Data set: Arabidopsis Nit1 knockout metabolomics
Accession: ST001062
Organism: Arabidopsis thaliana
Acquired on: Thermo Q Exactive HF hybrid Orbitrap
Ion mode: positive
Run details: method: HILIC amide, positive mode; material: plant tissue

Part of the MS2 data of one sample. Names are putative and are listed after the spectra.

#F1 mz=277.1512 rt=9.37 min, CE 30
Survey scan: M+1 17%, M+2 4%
277.151   999 "C10H21N4O5+ (precursor)"
70.065   388 "C4H8N+"
60.056   197
112.087   177 "C5H10N3+"
172.097   165 "C8H14NO3+"
211.072   165
197.140   153 "C9H17N4O+ (loss of CH4O4)"
114.103   148 "C5H12N3+"
173.140   138 "C7H17N4O+"
130.097   122 "C5H12N3O+"
148.061   107 "C5H10NO4+"
218.103   107 "C9H16NO5+ (loss of CH5N3)"
259.093   99
130.050   95 "C5H8NO3+"
114.091   82 "C6H12NO+"
84.044   73 "C4H6NO+"
158.093   68 "C6H12N3O2+"
175.119   66 "C6H15N4O2+"
259.131   60
116.071   56 "C5H10NO2+"
194.045   54
87.055   49 "C3H7N2O+"
131.129   47 "C5H15N4+"
138.092   47 "C8H12NO+"
72.081   46 "C4H10N+"
114.055   44 "C5H8NO2+"
174.113   43 "C8H16NO3+"
84.081   41 "C5H10N+"
#F2 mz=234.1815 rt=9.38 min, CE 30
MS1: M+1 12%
72.081   999 "C4H10N+"
234.181   926 "C10H24N3O3+ (precursor)"
146.081   767 "C6H12NO3+ (loss of C4H12N2)"
217.155   593 "C10H21N2O3+ (loss of NH3)"
163.108   174 "C6H15N2O3+ (loss of C4H9N)"
#F3 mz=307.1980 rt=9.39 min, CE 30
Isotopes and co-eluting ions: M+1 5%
307.198   999 "C12H27N4O5+ (precursor)"
187.156   218 "C8H19N4O+"
271.176   165 "C12H23N4O3+ (loss of 2 H2O)"
216.123   143 "C10H18NO4+ (loss of C2H9N3O)"
128.118   126 "C6H14N3+"
74.071   122
145.145   119 "C6H17N4+"
70.065   102 "C4H8N+"
72.081   90 "C4H10N+"
109.028   74 "C6H5O2+"
234.134   63 "C10H20NO5+ (loss of C2H7N3)"
114.091   38 "C6H12NO+"
198.113   35 "C10H16NO3+"
84.081   31 "C5H10N+"
81.034   27 "C5H5O+"
289.190   27
290.172   26 "C12H24N3O5+ (loss of NH3)"
114.102   21 "C5H12N3+"
144.102   21 "C7H14NO2+"
173.140   17 "C7H17N4O+"
97.029   15 "C5H5O2+"
181.071   14
126.103   14 "C6H12N3+"
213.961   13
200.139   13 "C9H18N3O2+"
163.060   13 "C6H11O5+"
157.145   12 "C7H17N4+"
127.039   12 "C6H7O3+"
#F4 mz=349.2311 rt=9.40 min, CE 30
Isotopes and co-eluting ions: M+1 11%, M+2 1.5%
175.119   999 "C6H15N4O2+"
60.056   53
116.071   47 "C5H10NO2+"
158.092   30
#F5 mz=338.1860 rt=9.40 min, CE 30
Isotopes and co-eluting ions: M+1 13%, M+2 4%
175.119   999 "C6H15N4O2+"
102.055   692 "C4H8NO2+"
164.074   556 "C6H14NO2S+"
60.056   65
116.071   58 "C5H10NO2+"
56.050   44 "C3H6N+"
70.065   44 "C4H8N+"
74.060   37
#F6 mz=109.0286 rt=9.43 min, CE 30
81.034   999 "C5H5O+ (loss of CO)"
53.039   530 "C4H5+ (loss of C2O2)"
109.029   311 "C6H5O2+ (precursor)"
#F7 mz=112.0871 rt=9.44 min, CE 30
112.087   999 "C5H10N3+ (precursor)"
70.065   692 "C4H8N+ (loss of CH2N2)"
95.060   233 "C5H7N2+ (loss of NH3)"
96.045   187
85.076   101 "C4H9N2+ (loss of HCN)"
84.081   94
68.050   28 "C4H6N+ (loss of CH4N2)"
#F8 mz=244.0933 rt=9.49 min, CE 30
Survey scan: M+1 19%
227.066   999 "C9H11N2O5+ (loss of NH3)"
129.066   991 "C5H9N2O2+"
244.093   805 "C9H14N3O5+ (precursor)"
84.081   341 "C5H10N+"
181.061   244 "C8H9N2O3+ (loss of CH5NO2)"
83.060   177 "C4H7N2+"
198.088   72 "C8H12N3O3+ (loss of CH2O2)"
101.107   67
129.102   67 "C6H13N2O+"
153.066   67 "C7H9N2O2+ (loss of C2H5NO3)"
97.040   57 "C4H5N2O+"
116.034   55 "C4H6NO3+"
171.076   52 "C7H11N2O3+ (loss of C2H3NO2)"
135.055   50 "C7H7N2O+"
227.138   49
110.032   41
72.081   41 "C4H10N+"
147.113   38
116.070   36
70.065   33
#F9 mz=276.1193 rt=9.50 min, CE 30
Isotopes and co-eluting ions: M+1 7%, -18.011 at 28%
130.050   999 "C5H8NO3+"
147.077   818 "C5H11N2O3+"
84.045   321 "C4H6NO+"
276.119   167 "C10H18N3O6+ (precursor)"
101.071   104 "C4H9N2O+"
113.000   81
213.088   49 "C9H13N2O4+ (loss of CH5NO2)"
102.055   42 "C4H8NO2+"
168.066   38
196.061   30
#F10 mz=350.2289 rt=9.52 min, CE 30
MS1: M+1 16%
350.229   999 "C15H32N3O6+ (precursor)"
157.134   443 "C8H17N2O+"
112.076   310 "C6H10NO+"
171.149   224 "C9H19N2O+"
70.065   220 "C4H8N+"
314.208   174 "C15H28N3O4+ (loss of 2 H2O)"
332.218   160 "C15H30N3O5+ (loss of H2O)"
188.176   153 "C9H22N3O+"
143.118   141 "C7H15N2O+"
100.076   109 "C5H10NO+"
216.123   105 "C10H18NO4+"
114.092   92 "C6H12NO+"
176.092   91 "C7H14NO4+"
234.134   58 "C10H20NO5+"
185.129   49 "C9H17N2O2+"
212.176   46 "C11H22N3O+"
202.107   41 "C9H16NO4+"
221.150   39 "C9H21N2O4+"
158.081   36 "C7H12NO3+"
175.119   33
198.112   31
203.139   30 "C9H19N2O3+"
84.081   29 "C5H10N+"
296.197   21 "C15H26N3O3+ (loss of 3 H2O)"
169.134   20 "C9H17N2O+"
98.096   20 "C6H12N+"
220.118   19 "C9H18NO5+"
72.081   19 "C4H10N+"
#F11 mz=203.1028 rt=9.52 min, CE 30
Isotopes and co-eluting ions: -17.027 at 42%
203.103   999 "C8H15N2O4+ (precursor)"
114.055   740 "C5H8NO2+ (loss of C3H7NO2)"
102.055   386 "C4H8NO2+"
157.097   160 "C7H13N2O2+ (loss of CH2O2)"
186.076   131 "C8H12NO4+ (loss of NH3)"
70.065   112 "C4H8N+"
186.124   86
56.050   82 "C3H6N+"
72.081   82 "C4H10N+"
129.139   64
142.086   48 "C7H12NO2+ (loss of CH3NO2)"
112.112   47 "C7H14N+ (loss of CHNO4)"
74.060   43 "C3H8NO+"
#F12 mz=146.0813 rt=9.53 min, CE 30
72.081   999 "C4H10N+ (loss of C2H2O3)"
55.055   378 "C4H7+ (loss of C2H5NO3)"
61.011   351
82.065   314 "C5H8N+ (loss of CH2O2 + H2O)"
101.042   302
98.060   237 "C5H8NO+ (loss of CH4O2)"
112.113   222
87.027   182
129.139   154
129.037   83
81.034   79 "C5H5O+ (loss of CH7NO2)"
65.006   75
86.060   62 "C4H8NO+ (loss of C2H4O2)"
146.082   59 "C6H12NO3+ (precursor)"
70.065   52 "C4H8N+ (loss of C2H4O3)"
58.065   50 "C3H8N+ (loss of C3H4O3)"
75.026   46
84.081   38

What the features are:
F1 (277.1512): Likely formula C10H20N4O5 ([M+H]+, ion C10H21N4O5+).
F2 (234.1815): Likely formula C10H23N3O3 ([M+H]+, ion C10H24N3O3+).
Structure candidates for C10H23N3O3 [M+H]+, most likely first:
NCCCCNCCCNC(=O)C(O)CO (in silico): 0.17
NCCCNCCCCNC(=O)C(O)CO (in silico): 0.05
none of these: 0.78
F3 (307.1980): Likely formula C12H26N4O5 ([M+H]+, ion C12H27N4O5+).
F4 (349.2311): Composition C12H29N8O4+; not identified further. Class: Carboxylic acids and derivatives.
F5 (338.1860): Best formula C12H27N5O4S as [M+H]+; not identified further.
F6 (109.0286): Composition C6H5O2+; not identified further.
F7 (112.0871): Likely formula C5H9N3 ([M+H]+, ion C5H10N3+).
Structure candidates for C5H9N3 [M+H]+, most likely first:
2,5-dihydropyrrole-1-carboximidamide, N=C(N)N1CC=CC1: 0.23
5-imino-3,4-dihydro-2H-pyridin-6-amine, N=C1CCCN=C1N: 0.13
6-methyl-4,5-dihydropyrimidin-2-amine, CC1=NC(N)=NCC1: 0.07
none of these: 0.57
F8 (244.0933): Likely formula C9H13N3O5 ([M+H]+, ion C9H14N3O5+).
Structure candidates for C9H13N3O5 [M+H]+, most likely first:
gamma-Glutamyl-beta-cyanoalanine, N#CCC(NC(=O)CCC(N)C(=O)O)C(=O)O: 0.06
N#CCCC(NC(=O)CC(N)C(=O)O)C(=O)O (in silico): 0.06
none of these: 0.88
F9 (276.1193): Composition C10H18N3O6+; not identified further. Class: Carboxylic acids and derivatives.
F10 (350.2289): Likely formula C15H31N3O6 ([M+H]+, ion C15H32N3O6+).
F11 (203.1028): Composition C8H15N2O4+; not identified further. Class: Carboxylic acids and derivatives.
F12 (146.0813): Composition C6H12NO3+; not identified further. Class: Carboxylic acids and derivatives. Possibly formed in the source.
